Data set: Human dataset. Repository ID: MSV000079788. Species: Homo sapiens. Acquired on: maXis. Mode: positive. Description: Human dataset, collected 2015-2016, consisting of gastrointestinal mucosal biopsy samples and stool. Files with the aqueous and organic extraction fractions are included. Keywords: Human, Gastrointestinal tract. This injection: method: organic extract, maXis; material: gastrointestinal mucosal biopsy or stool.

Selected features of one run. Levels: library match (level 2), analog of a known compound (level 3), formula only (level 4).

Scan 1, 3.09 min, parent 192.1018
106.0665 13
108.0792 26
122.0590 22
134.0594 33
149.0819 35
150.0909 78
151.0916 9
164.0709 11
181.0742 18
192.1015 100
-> Ion formula C11H14NO2+; adduct and structure open. Likely class: Pyridines and derivatives. Confidence 1.00.
Peak assignments: 192.1015: precursor; 164.0709: C9H10NO2+ (loss of C2H4); 150.0909: C9H12NO+ (loss of C2H2O); 134.0594: C8H8NO+ (loss of C3H6O); 122.0590: C7H8NO+ (loss of C4H6O); 108.0792: C7H10N+ (loss of C4H4O2)

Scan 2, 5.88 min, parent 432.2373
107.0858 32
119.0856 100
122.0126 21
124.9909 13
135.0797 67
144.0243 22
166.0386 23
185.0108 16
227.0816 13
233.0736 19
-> Ion formula C24H34NO6+; adduct and structure open. Confidence 0.97.
Peak assignments: 135.0797: C9H11O+; 119.0856: C9H11+; 107.0858: C8H11+

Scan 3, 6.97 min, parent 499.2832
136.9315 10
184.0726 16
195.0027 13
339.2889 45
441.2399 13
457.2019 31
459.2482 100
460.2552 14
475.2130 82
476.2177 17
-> Unassigned.

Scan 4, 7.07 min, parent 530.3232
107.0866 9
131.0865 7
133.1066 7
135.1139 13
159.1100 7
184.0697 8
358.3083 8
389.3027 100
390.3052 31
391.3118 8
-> Ion formula C27H49NO7P+; adduct and structure open. Likely class: Glycerophospholipids. Confidence 1.00.
Peak assignments: 389.3027: C25H41O3+ (loss of C2H8NO4P); 358.3083: C24H40NO+ (loss of C3H9O6P); 131.0865: C10H11+; 107.0866: C8H11+

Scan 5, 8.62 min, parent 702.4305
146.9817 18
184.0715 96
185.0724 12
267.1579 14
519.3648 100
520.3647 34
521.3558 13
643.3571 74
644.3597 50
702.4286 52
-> Ion formula C34H66NNaO10P+; adduct and structure open. Likely class: Glycerophospholipids. Confidence 0.97.
Peak assignments: 702.4286: precursor; 643.3571: C31H57NaO10P+ (loss of C3H9N); 146.9817: C2H5NaO4P+

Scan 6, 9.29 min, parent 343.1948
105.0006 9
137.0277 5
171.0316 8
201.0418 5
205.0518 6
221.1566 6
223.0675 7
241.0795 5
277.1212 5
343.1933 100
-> No annotation.

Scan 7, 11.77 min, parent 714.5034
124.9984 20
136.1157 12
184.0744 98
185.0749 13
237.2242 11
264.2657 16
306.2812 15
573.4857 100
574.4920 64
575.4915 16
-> Ion formula C39H73NO8P+; adduct and structure open. Likely class: Glycerophospholipids. Confidence 0.95.
Peak assignments: 574.4920: C33H69NO4P+ (loss of C6H4O4); 573.4857: C37H65O4+ (loss of C2H8NO4P); 264.2657: C18H34N+; 124.9984: C2H6O4P+

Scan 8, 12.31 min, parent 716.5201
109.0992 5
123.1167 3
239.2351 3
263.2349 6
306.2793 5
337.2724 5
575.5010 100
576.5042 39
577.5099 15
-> Lipid: PE 34:2 (C39H74NO8P, [M+H]+). Only the total of carbons and double bonds is known.
Peak assignments: 575.5010: C37H67O4+ (loss of C2H8NO4P); 337.2724: C21H37O3+; 306.2793: C20H36NO+; 263.2349: C18H31O+

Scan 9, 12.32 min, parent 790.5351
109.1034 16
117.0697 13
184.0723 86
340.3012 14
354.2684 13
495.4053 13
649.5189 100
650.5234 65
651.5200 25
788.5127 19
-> Ion formula C45H77NO8P+; adduct and structure open. Likely class: Glycerophospholipids. Confidence 0.97.
Peak assignments: 650.5234: C39H73NO4P+ (loss of C6H4O4); 649.5189: C43H69O4+ (loss of C2H8NO4P); 495.4053: C30H55O5+; 340.3012: C24H38N+; 117.0697: C9H9+

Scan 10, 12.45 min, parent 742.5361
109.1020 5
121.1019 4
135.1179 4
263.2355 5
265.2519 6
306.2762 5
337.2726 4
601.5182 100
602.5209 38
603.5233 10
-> PE 36:3, C41H76NO8P, [M+H]+; phosphatidylethanolamine by its class-specific fragments. Sum composition; the individual chains are not resolved.
Peak assignments: 601.5182: C39H69O4+ (loss of C2H8NO4P); 306.2762: C20H36NO+; 265.2519: C18H33O+; 263.2355: C18H31O+; 121.1019: C9H13+; 109.1020: C8H13+

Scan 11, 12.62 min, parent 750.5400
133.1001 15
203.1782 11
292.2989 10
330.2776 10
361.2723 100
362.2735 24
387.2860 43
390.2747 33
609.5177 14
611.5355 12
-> C43H77NO7P+; most likely C43H76NO7P as [M+H]+. No structure assigned. Likely class: Glycerophospholipids. Confidence 0.96.
Peak assignments: 611.5355: C41H71O3+ (loss of C2H6NO4P); 387.2860: C25H39O3+; 361.2723: C23H37O3+; 330.2776: C22H36NO+; 292.2989: C20H38N+; 203.1782: C15H23+; 133.1001: C10H13+

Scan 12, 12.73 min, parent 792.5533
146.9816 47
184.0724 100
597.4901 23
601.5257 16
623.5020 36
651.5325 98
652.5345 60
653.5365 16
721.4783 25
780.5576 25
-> Ion formula C45H79NO8P+; adduct and structure open. Likely class: Glycerophospholipids. Confidence 0.91.
Peak assignments: 721.4783: C41H70O8P+ (loss of C4H9N); 651.5325: C43H71O4+ (loss of C2H8NO4P)

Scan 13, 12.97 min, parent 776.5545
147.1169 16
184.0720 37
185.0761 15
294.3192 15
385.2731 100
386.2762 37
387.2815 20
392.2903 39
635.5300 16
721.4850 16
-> Ion formula C45H79NO7P+; adduct and structure open. Likely class: Glycerophospholipids. Confidence 0.98.
Peak assignments: 147.1169: C11H15+

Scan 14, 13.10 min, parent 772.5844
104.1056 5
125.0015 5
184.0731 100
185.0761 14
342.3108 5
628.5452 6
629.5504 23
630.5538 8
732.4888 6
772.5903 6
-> Ion formula C43H83NO8P+; adduct and structure open. Likely class: Glycerophospholipids. Confidence 0.98.
Peak assignments: 772.5903: precursor; 629.5504: C41H73O4+ (loss of C2H10NO4P); 104.1056: C5H14NO+

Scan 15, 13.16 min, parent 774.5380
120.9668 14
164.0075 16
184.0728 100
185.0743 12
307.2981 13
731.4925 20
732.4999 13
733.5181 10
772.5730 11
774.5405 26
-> Ion formula C43H78NNaO7P+; adduct and structure open. Likely class: Glycerophospholipids. This ion alone may not settle the call. Confidence 0.98.
Peak assignments: 774.5405: precursor; 731.4925: C41H73NaO7P+ (loss of C2H5N); 164.0075: C2H8NNaO4P+

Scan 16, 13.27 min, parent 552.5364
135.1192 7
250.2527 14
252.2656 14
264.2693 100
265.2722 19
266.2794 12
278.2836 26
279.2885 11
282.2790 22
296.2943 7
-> Level 3: Cer 18:1;O2/17:0 | C35H69NO3 | [M+H]+.
Peak assignments: 296.2943: C19H38NO+; 282.2790: C18H36NO+; 278.2836: C19H36N+; 264.2693: C18H34N+; 250.2527: C17H32N+

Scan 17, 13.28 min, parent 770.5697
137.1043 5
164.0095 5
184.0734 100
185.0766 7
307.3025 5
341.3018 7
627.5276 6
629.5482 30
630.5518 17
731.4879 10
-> Ion formula C43H81NO8P+; adduct and structure open. Likely class: Glycerophospholipids. Confidence 0.97.
Peak assignments: 630.5518: C37H77NO4P+ (loss of C6H4O4); 629.5482: C41H73O4+ (loss of C2H8NO4P); 341.3018: C21H41O3+; 164.0095: C4H7NO4P+

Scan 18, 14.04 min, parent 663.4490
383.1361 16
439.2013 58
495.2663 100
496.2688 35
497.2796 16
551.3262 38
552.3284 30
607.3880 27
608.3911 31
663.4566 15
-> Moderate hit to Tris(2,4-di-tert-butylphenyl)phosphate, c1(OP(=O)(Oc2ccc(C(C)(C)C)cc2C(C)(C)C)Oc2ccc(C(C)(C)C)cc2C(C)(C)C)ccc(C(C)(C)C)cc1C(C)(C)C; C42H63O4P as [M+H]+. The formula is firmer than the structure. (Organic acids and derivatives > Organic phosphoric acids and derivatives).
Peak assignments: 663.4566: precursor; 607.3880: C38H56O4P+ (loss of C4H8); 551.3262: C34H48O4P+ (loss of C8H16); 495.2663: C30H40O4P+ (loss of C12H24); 439.2013: C26H32O4P+

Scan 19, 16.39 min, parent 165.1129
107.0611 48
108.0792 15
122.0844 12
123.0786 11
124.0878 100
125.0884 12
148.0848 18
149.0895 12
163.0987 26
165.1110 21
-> Ion formula C8H13N4+; adduct and structure open. Confidence 1.00.
Peak assignments: 124.0878: C6H10N3+ (loss of C2H3N); 108.0792: C7H10N+ (loss of CH3N3); 107.0611: C6H7N2+ (loss of C2H6N2)
